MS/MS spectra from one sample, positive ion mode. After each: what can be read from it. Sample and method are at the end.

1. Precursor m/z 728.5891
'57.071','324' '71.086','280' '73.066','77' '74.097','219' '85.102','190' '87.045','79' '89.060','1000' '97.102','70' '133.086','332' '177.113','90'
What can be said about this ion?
The ion is C38H82NO11+. Likely class: Organooxygen compounds. (p = 0.94). RT 363 s.
Assigned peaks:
57.071 C4H9+
71.086 C5H11+
73.066 C4H9O+
85.102 C6H13+
87.045 C4H7O2+
97.102 C7H13+

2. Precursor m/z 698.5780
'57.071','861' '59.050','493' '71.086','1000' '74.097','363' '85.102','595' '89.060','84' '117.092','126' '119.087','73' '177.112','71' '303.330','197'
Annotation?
The ion is C37H80NO10+. Likely class: Organooxygen compounds. (p = 0.97). RT 367 s.
Assigned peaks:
57.071 C4H9+
59.050 C3H7O+
71.086 C5H11+
85.102 C6H13+
117.092 C6H13O2+
119.087 C9H11+

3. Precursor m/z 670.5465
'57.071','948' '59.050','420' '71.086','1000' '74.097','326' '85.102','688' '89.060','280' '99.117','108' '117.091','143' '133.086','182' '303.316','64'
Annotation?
The ion is C35H76NO10+. Likely class: Organooxygen compounds. (p = 0.97). RT 351 s.
Assigned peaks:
57.071 C4H9+
59.050 C3H7O+
71.086 C5H11+
85.102 C6H13+
99.117 C7H15+
117.091 C6H13O2+

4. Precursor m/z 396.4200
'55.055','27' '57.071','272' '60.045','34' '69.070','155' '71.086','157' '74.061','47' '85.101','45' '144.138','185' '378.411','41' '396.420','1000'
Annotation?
The ion is C26H54NO+. (p = 0.99). RT 439 s.
Assigned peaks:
55.055 C4H7+
57.071 C4H9+
60.045 C2H6NO+
69.070 C5H9+
71.086 C5H11+
74.061 C3H8NO+
85.101 C6H13+
144.138 C8H18NO+
378.411 C26H52N+ (loss of H2O)
396.420 C26H54NO+ precursor

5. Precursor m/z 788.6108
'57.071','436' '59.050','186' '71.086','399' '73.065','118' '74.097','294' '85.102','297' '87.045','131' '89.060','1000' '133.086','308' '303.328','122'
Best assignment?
The ion is C40H86NO13+. Likely class: Organooxygen compounds. (p = 0.99). RT 344 s.
Assigned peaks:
57.071 C4H9+
59.050 C3H7O+
71.086 C5H11+
73.065 C4H9O+
85.102 C6H13+
87.045 C4H7O2+
89.060 C4H9O2+
133.086 C6H13O3+

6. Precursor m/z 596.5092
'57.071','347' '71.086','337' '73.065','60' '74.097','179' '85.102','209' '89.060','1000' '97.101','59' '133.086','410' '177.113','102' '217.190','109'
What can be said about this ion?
Ion C32H70NO8+, likely [M+NH4]+ of C32H66O8; structure open. Likely class: Organooxygen compounds. (p = 0.96). RT 364 s.
Ranked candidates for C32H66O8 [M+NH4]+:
CCCCCCCCCCCCCCCCCCOCCOCCOCCOCCOCCOCCOCCO, p=51%
none of these, p=49%
Assigned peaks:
57.071 C4H9+
71.086 C5H11+
73.065 C4H9O+
85.102 C6H13+
97.101 C7H13+

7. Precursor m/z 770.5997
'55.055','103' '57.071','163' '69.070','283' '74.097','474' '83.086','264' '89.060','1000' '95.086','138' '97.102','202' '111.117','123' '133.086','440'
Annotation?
The ion is C40H84NO12+. Another ion of the same compound would help confirm this. (p = 0.91). RT 347 s.
Assigned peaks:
55.055 C4H7+
57.071 C4H9+
69.070 C5H9+
74.097 C4H12N+
83.086 C6H11+
89.060 C4H9O2+
95.086 C7H11+
97.102 C7H13+
111.117 C8H15+
133.086 C6H13O3+

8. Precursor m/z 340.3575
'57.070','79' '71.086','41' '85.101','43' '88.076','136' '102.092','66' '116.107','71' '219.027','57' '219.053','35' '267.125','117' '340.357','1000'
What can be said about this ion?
Ion C22H46NO+, likely [M+H]+ of C22H45NO; structure open. Likely class: Fatty Acyls. (p = 0.97). RT 398 s.
Ranked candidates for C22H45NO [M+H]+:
Docosanamide, CCCCCCCCCCCCCCCCCCCCCC(N)=O, p=29%
none of these, p=71%
Assigned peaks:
57.070 C4H9+
71.086 C5H11+
85.101 C6H13+
88.076 C4H10NO+
102.092 C5H12NO+
116.107 C6H14NO+
340.357 C22H46NO+ precursor

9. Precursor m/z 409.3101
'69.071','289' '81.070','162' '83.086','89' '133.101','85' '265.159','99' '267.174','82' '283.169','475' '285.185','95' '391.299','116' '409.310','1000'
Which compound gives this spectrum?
The ion is C28H41O2+. Likely class: Steroids and steroid derivatives. (p = 1.00). RT 337 s.
Assigned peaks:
69.071 C5H9+
81.070 C6H9+
83.086 C6H11+
133.101 C10H13+
265.159 C19H21O+
267.174 C19H23O+
283.169 C19H23O2+
285.185 C19H25O2+
391.299 C28H39O+ (loss of H2O)
409.310 C28H41O2+ precursor

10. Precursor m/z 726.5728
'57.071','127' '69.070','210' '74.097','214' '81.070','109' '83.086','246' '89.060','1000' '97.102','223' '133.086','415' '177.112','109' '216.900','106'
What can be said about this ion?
The ion is C38H80NO11+. Likely class: Organooxygen compounds. (p = 0.99). RT 347 s.
Assigned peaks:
57.071 C4H9+
69.070 C5H9+
81.070 C6H9+
83.086 C6H11+
97.102 C7H13+

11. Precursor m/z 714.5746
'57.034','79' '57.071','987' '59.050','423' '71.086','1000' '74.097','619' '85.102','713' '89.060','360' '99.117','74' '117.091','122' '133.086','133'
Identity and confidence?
The ion is C37H80NO11+. Likely class: Organooxygen compounds. (p = 0.99). RT 351 s.
Assigned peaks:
57.034 C3H5O+
57.071 C4H9+
59.050 C3H7O+
71.086 C5H11+
85.102 C6H13+
99.117 C7H15+
117.091 C6H13O2+

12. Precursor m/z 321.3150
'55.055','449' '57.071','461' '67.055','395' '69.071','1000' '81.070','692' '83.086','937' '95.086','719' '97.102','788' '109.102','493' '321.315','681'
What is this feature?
The ion is C22H41O+. Likely class: Fatty Acyls. (p = 1.00). RT 365 s.
Assigned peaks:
55.055 C4H7+
57.071 C4H9+
67.055 C5H7+
69.071 C5H9+
81.070 C6H9+
83.086 C6H11+
95.086 C7H11+
97.102 C7H13+
109.102 C8H13+
321.315 C22H41O+ precursor

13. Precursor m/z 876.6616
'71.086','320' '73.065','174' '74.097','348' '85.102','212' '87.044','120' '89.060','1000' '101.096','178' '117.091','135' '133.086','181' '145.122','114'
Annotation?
The ion is C44H94NO15+. Likely class: Organooxygen compounds. (p = 0.92). RT 338 s.
Assigned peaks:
71.086 C5H11+
73.065 C4H9O+
85.102 C6H13+
87.044 C4H7O2+
89.060 C4H9O2+
101.096 C6H13O+
117.091 C6H13O2+
133.086 C6H13O3+
145.122 C8H17O2+

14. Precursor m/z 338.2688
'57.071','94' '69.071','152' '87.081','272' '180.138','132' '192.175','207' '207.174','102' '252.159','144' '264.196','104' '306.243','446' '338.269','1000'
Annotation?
The ion is C20H36NO3+. (p = 1.00). RT 336 s.
Assigned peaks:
57.071 C4H9+
69.071 C5H9+
87.081 C5H11O+
180.138 C11H18NO+
192.175 C13H22N+
207.174 C14H23O+
252.159 C14H22NO3+ (loss of C6H14)
264.196 C16H26NO2+ (loss of C4H10O)
306.243 C19H32NO2+ (loss of CH4O)
338.269 C20H36NO3+ precursor

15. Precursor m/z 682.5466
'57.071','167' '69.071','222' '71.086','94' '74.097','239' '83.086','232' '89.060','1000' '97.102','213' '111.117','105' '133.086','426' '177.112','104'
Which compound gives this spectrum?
The ion is C36H76NO10+. Likely class: Organooxygen compounds. (p = 0.91). RT 348 s.
Assigned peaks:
57.071 C4H9+
69.071 C5H9+
71.086 C5H11+
83.086 C6H11+
97.102 C7H13+
111.117 C8H15+

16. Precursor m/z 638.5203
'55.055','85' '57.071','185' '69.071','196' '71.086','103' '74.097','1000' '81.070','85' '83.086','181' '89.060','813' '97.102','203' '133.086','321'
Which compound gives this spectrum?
The ion is C34H72NO9+. Likely class: Organooxygen compounds. (p = 0.97). RT 349 s.
Assigned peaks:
55.055 C4H7+
57.071 C4H9+
69.071 C5H9+
71.086 C5H11+
81.070 C6H9+
83.086 C6H11+
97.102 C7H13+

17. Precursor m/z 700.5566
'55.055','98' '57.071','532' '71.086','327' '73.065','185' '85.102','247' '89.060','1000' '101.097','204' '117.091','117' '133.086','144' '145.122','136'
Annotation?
Ion C36H78NO11+, likely [M+NH4]+ of C36H74O11; structure open. Likely class: Organooxygen compounds. (p = 0.97). RT 342 s.
Ranked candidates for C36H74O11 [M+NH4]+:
CCCCCCCCCCCCCCCCOCCOCCOCCOCCOCCOCCOCCOCCOCCOCCO, p=51%
none of these, p=49%
Assigned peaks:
55.055 C4H7+
57.071 C4H9+
71.086 C5H11+
73.065 C4H9O+
85.102 C6H13+
89.060 C4H9O2+
101.097 C6H13O+
117.091 C6H13O2+
133.086 C6H13O3+
145.122 C8H17O2+

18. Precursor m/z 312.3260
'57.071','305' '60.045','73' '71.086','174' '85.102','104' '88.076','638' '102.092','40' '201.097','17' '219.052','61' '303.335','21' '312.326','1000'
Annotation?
Ion C20H42NO+, likely [M+H]+ of C20H41NO; structure open. (p = 0.95). RT 365 s.
Ranked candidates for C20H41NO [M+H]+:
N-hexadecylbutanamide, CCCCCCCCCCCCCCCCNC(=O)CCC, p=35%
N-hexadecyl-2-methylpropanamide, CCCCCCCCCCCCCCCCNC(=O)C(C)C, p=4%
none of these, p=61%
Assigned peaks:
57.071 C4H9+
60.045 C2H6NO+
71.086 C5H11+
85.102 C6H13+
88.076 C4H10NO+
102.092 C5H12NO+
312.326 C20H42NO+ precursor

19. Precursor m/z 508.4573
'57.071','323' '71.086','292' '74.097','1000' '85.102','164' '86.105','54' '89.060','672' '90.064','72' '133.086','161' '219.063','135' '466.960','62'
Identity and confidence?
The ion is C28H62NO6+. Likely class: Organooxygen compounds. (p = 0.97). RT 347 s.
Assigned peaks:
57.071 C4H9+
71.086 C5H11+
85.102 C6H13+

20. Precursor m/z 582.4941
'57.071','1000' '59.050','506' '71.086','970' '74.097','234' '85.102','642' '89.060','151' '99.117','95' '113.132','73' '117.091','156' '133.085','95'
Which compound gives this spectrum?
The ion is C31H68NO8+. Likely class: Organooxygen compounds. (p = 0.97). RT 353 s.
Assigned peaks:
57.071 C4H9+
59.050 C3H7O+
71.086 C5H11+
85.102 C6H13+
99.117 C7H15+
113.132 C8H17+
117.091 C6H13O2+

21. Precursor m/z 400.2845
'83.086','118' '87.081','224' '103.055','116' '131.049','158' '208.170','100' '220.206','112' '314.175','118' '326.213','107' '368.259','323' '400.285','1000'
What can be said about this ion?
Ion C25H38NO3+, likely [M+H]+ of C25H37NO3; structure open. (p = 0.90). RT 336 s.
Assigned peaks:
83.086 C6H11+
87.081 C5H11O+
103.055 C8H7+
131.049 C9H7O+
208.170 C13H22NO+
220.206 C15H26N+
326.213 C21H28NO2+ (loss of C4H10O)
368.259 C24H34NO2+ (loss of CH4O)
400.285 C25H38NO3+ precursor

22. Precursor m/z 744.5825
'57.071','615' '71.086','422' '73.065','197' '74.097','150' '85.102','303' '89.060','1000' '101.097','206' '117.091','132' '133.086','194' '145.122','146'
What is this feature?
Ion C38H82NO12+, likely [M+NH4]+ of C38H78O12; structure open. Likely class: Organooxygen compounds. (p = 0.94). RT 341 s.
Ranked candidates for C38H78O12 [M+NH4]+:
CCCCCCCCCCCCCCCCOCCOCCOCCOCCOCCOCCOCCOCCOCCOCCOCCO, p=44%
none of these, p=56%
Assigned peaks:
57.071 C4H9+
71.086 C5H11+
73.065 C4H9O+
85.102 C6H13+
89.060 C4H9O2+
101.097 C6H13O+
117.091 C6H13O2+
133.086 C6H13O3+
145.122 C8H17O2+

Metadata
Organism listed for the study: Staphylococcus
MS platform: Q Exactive HF
Preparation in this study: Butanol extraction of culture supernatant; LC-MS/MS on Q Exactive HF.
Dataset: Staphylococcus epidermidis antimicrobial peptides and heterologous BGC knockout
